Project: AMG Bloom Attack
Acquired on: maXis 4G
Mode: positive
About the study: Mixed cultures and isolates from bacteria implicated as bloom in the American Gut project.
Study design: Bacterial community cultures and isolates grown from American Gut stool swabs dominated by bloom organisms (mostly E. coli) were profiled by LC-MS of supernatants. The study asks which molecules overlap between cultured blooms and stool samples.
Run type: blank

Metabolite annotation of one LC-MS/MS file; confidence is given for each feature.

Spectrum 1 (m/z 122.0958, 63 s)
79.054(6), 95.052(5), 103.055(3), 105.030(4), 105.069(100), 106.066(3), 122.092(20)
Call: The ion is C8H12N+. Likely class: Benzene and substituted derivatives.
Assigned peaks: m/z 79.054 C6H7+; m/z 105.069 C8H9+

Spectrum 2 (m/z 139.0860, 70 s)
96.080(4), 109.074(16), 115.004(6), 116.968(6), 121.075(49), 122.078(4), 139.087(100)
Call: C7H11N2O+; most likely C7H10N2O as [M+H]+. No structure assigned.
Assigned peaks: m/z 96.080 C6H10N+; m/z 109.074 C6H9N2+; m/z 121.075 C7H9N2+; m/z 139.087 precursor
Structure candidates for C7H10N2O [M+H]+, most likely first: 2-(3-methylpyrazin-2-yl)ethanol, Cc1nccnc1CCO (0.23); 2-(6-methylpyrazin-2-yl)ethanol, Cc1cncc(CCO)n1 (0.21); 2-(5-methylpyrazin-2-yl)ethanol, Cc1cnc(CCO)cn1 (0.05); 3-(2-methyl-1H-imidazol-5-yl)prop-2-en-1-ol, Cc1ncc(C=CCO)[nH]1 (0.03); other (0.48)

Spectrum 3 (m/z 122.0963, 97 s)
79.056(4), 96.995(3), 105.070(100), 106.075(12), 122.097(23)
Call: The ion is C8H12N+.
Assigned peaks: m/z 105.070 C8H9+; m/z 122.097 precursor

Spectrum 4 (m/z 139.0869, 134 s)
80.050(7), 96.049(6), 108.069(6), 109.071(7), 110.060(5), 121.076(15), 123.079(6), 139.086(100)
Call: C7H11N2O+; most likely C7H10N2O as [M+H]+. No structure assigned.
Assigned peaks: m/z 80.050 C5H6N+; m/z 110.060 C6H8NO+; m/z 121.076 C7H9N2+; m/z 139.086 precursor
Structure candidates for C7H10N2O [M+H]+, most likely first: 3-hydroxy-2-prop-2-enyl-4H-pyrimidine, C=CCC1=NC=CCN1O (0.16); (2-methyl-4H-1,3-diazepin-6-yl)methanol, CC1=NCC=C(CO)C=N1 (0.10); 2-(pyridin-2-ylamino)ethanol, OCCNc1ccccn1 (0.07); other (0.67)

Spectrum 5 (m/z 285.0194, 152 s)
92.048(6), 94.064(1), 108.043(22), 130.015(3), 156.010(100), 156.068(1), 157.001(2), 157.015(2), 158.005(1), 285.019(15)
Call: Sulfachloropyridazine, Nc1ccc(S(=O)(=O)Nc2ccc(Cl)nn2)cc1; C10H9ClN4O2S, [M+H]+. No standard was run. Likely class: Benzene and substituted derivatives.
Assigned peaks: m/z 92.048 C6H6N+; m/z 156.010 C6H6NO2S+; m/z 285.019 precursor
Structure candidates for C10H9ClN4O2S [M+H]+, most likely first: Sulfachloropyridazine, Nc1ccc(S(=O)(=O)Nc2ccc(Cl)nn2)cc1 (0.91); Sulfaclozine, Nc1ccc(S(=O)(=O)Nc2cncc(Cl)n2)cc1 (0.04); other (0.05)

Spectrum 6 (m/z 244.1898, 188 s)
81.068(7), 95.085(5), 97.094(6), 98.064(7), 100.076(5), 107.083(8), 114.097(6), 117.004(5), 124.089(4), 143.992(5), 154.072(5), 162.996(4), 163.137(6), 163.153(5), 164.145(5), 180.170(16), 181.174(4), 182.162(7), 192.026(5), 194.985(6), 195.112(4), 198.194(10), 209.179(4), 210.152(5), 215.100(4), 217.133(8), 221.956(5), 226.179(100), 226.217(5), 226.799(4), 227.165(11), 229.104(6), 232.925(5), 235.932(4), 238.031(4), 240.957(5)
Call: C13H26NO3+; most likely C13H25NO3 as [M+H]+. No structure assigned.
Assigned peaks: m/z 81.068 C6H9+; m/z 95.085 C7H11+; m/z 100.076 C5H10NO+; m/z 226.179 C13H24NO2+; m/z 227.165 C13H23O3+
Structure candidates for C13H25NO3 [M+H]+, most likely first: N-Undecanoylglycine, CCCCCCCCCCC(=O)NCC(=O)O (0.40); other (0.60)

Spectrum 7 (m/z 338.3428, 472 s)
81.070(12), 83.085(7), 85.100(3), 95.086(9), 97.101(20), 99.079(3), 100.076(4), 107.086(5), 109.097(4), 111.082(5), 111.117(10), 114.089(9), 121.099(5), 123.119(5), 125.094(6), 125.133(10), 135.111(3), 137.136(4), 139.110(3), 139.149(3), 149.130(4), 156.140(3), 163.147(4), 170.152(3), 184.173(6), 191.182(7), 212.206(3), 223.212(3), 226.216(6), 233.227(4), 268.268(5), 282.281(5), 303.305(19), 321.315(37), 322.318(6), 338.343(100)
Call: C22H44NO+; most likely C22H43NO as [M+H]+. No structure assigned. Likely class: Fatty Acyls.
Assigned peaks: m/z 81.070 C6H9+; m/z 83.085 C6H11+; m/z 85.100 C6H13+; m/z 95.086 C7H11+; m/z 97.101 C7H13+; m/z 99.079 C6H11O+; m/z 100.076 C5H10NO+; m/z 107.086 C8H11+; m/z 111.117 C8H15+; m/z 121.099 C9H13+; m/z 125.094 C8H13O+; m/z 125.133 C9H17+; m/z 139.110 C9H15O+; m/z 139.149 C10H19+; m/z 149.130 C11H17+; m/z 163.147 C12H19+; m/z 170.152 C10H20NO+; m/z 226.216 C14H28NO+; m/z 282.281 C18H36NO+; m/z 303.305 C22H39+; m/z 321.315 C22H41O+; m/z 338.343 precursor

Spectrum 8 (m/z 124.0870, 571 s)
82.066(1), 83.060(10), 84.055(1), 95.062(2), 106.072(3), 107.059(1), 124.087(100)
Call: The ion is C6H10N3+.
Assigned peaks: m/z 82.066 C5H8N+; m/z 83.060 C4H7N2+; m/z 84.055 C3H6N3+; m/z 107.059 C6H7N2+; m/z 124.087 precursor

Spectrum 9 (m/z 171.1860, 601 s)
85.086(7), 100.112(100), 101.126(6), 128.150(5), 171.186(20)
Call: C10H23N2+; most likely C10H22N2 as [M+H]+. No structure assigned.
Assigned peaks: m/z 100.112 C6H14N+; m/z 171.186 precursor

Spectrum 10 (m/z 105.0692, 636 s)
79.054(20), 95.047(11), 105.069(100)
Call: The ion is C8H9+.
Assigned peaks: m/z 79.054 C6H7+; m/z 105.069 precursor
